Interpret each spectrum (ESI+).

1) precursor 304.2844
(57.0702,0.01) [C4H9+], (90.9769,0.02), (102.0914,0.06) [C5H12NO+], (118.0862,0.29) [C5H12NO2+ (loss of C12H26O)], (146.1175,0.27) [C7H16NO2+ (loss of C10H22O)], (304.2841,1.00) [C17H38NO3+ precursor]
Which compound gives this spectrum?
Ion C17H38NO3+, likely [M+H]+ of C17H37NO3; structure open. Confidence 0.93. Observed at 4.8 min.
Chance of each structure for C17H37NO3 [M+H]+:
  2-[3-decoxypropyl(2-hydroxyethyl)amino]ethanol, CCCCCCCCCCOCCCN(CCO)CCO 0.35
  2-[2-hydroxyethyl-[3-(8-methylnonoxy)propyl]amino]ethanol, CC(C)CCCCCCCOCCCN(CCO)CCO 0.09
  not listed 0.56

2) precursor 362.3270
(70.0653,0.03) [C4H8N+], (88.0758,0.15) [C4H10NO+], (102.0913,0.11) [C5H12NO+], (256.2367,0.03), (256.2635,0.74) [C16H34NO+ (loss of C4H10O3)], (257.2671,0.10), (344.3162,0.07) [C20H42NO3+ (loss of H2O)], (362.3267,1.00) [C20H44NO4+ precursor]
What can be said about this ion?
Ion C20H44NO4+, likely [M+H]+ of C20H43NO4; structure open. Confidence 0.97. Observed at 5.1 min.
Chance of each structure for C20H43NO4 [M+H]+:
  CCCCCCCCCCCCN(CCO)CCOCCOCCO (in silico) 0.15
  CCCCCCCCCCCCN(CCOCCO)CCOCCO 0.06
  not listed 0.79

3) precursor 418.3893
(70.0653,0.05) [C4H8N+], (88.0757,0.21) [C4H10NO+], (102.0915,0.10) [C5H12NO+], (152.0712,0.05), (152.8625,0.06), (312.3252,0.97) [C20H42NO+ (loss of C4H10O3)], (313.3287,0.06), (342.0830,0.05), (418.3887,1.00) [C24H52NO4+ precursor]
Annotation?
Ion C24H52NO4+, likely [M+H]+ of C24H51NO4; structure open. Class: Organonitrogen compounds. Confidence 0.92. Observed at 6.5 min.
Chance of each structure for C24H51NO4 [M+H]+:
  CCCCCCCCCCCCCCCCN(CCO)CCOCCOCCO (in silico) 0.20
  not listed 0.80

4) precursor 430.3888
(311.2939,1.00) [C20H39O2+ (loss of C5H13NO2)], (430.3951,0.18)
Which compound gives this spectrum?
Composition C25H52NO4+; not identified further. Confidence 0.93. Observed at 7.8 min.
Chance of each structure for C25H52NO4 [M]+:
  bis(2-hydroxyethyl)-methyl-(2-octadecanoyloxyethyl)azanium, CCCCCCCCCCCCCCCCCC(=O)OCC[N+](C)(CCO)CCO 0.36
  not listed 0.64

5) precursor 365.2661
(112.8434,0.05), (114.1107,0.06), (132.1768,0.05), (304.7208,0.07), (319.2609,0.40) [C19H36NaO2+ (loss of CH2O2)], (365.2663,1.00) [C20H38NaO4+ precursor]
Best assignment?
Composition C20H38NaO4+; not identified further. Confidence 0.92. Observed at 8.6 min.

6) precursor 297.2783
(57.0704,0.48) [C4H9+], (67.0546,0.22) [C5H7+], (69.0704,0.41) [C5H9+], (71.0860,0.43) [C5H11+], (81.0700,0.55) [C6H9+], (83.0857,1.00) [C6H11+], (95.0855,0.25) [C7H11+], (97.1013,0.47) [C7H13+], (111.1169,0.26) [C8H15+ (loss of C11H22O2)], (135.1178,0.34), (149.1324,0.25) [C11H17+ (loss of C8H20O2)], (247.2425,0.44) [C18H31+ (loss of CH6O2)], (256.2635,0.32)
What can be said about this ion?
Composition C19H37O2+; not identified further. Confidence 0.97. Observed at 8.6 min.

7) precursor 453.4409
(82.0463,0.04), (85.1015,0.05) [C6H13+], (89.0596,0.09), (197.2012,0.27) [C12H25N2+], (198.1852,1.00) [C12H24NO+], (199.1901,0.06), (215.2123,0.21) [C12H27N2O+], (281.2949,0.20) [C18H37N2+ (loss of C10H20O2)], (282.2782,0.85) [C18H36NO+ (loss of C10H21NO)], (299.3053,0.20) [C18H39N2O+ (loss of C10H18O)], (326.9259,0.06), (329.2197,0.06), (338.9485,0.05)
Annotation?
Ion C28H57N2O2+, likely [M+H]+ of C28H56N2O2; structure open. Confidence 0.98. Observed at 9.2 min.
Chance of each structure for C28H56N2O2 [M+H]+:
  CCCCCCCCCCCCCCCC(=O)NCCNC(=O)CCCCCCCCC (in silico) 0.21
  not listed 0.79

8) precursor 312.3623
(60.0815,0.05) [C3H10N+], (71.0862,0.05) [C5H11+], (90.8918,0.04), (308.9810,0.04), (312.3612,1.00) [C21H46N+ precursor]
Which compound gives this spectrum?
Composition C21H46N+; not identified further. Class: Organonitrogen compounds. Confidence 0.95. Observed at 9.3 min.
Chance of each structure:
  trimethyl(octadecyl)azanium, CCCCCCCCCCCCCCCCCC[N+](C)(C)C as [M]+ 0.30
  N-ethyl-N-methyloctadecan-1-amine, CCCCCCCCCCCCCCCCCCN(C)CC as [M+H]+ 0.04
  not listed 0.66

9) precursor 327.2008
(89.0598,1.00) [C4H9O2+ from *CCOCCO], (91.0473,0.05), (101.1208,0.05), (102.0570,0.06), (105.1136,0.05), (118.9678,0.09), (128.0506,0.06), (133.0860,0.55) [C6H13O3+ from *CCOCCOCCO], (162.2026,0.05), (235.8974,0.08), (237.9100,0.06), (262.8955,0.07), (263.8897,0.23)
Identity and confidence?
C14H30O8, seen as [M+H]+; assigned to heptaethylene glycol, OCCOCCOCCOCCOCCOCCOCCO. Class: Organooxygen compounds. Confidence 0.97. Observed at 11.7 min.
Chance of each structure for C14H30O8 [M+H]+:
  heptaethylene glycol, OCCOCCOCCOCCOCCOCCOCCO 0.97
  not listed 0.03

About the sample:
Acquired on: Q Exactive
Run type: blank
Method: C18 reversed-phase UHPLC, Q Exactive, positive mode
Study: SEED - Rat Cecum
Accession: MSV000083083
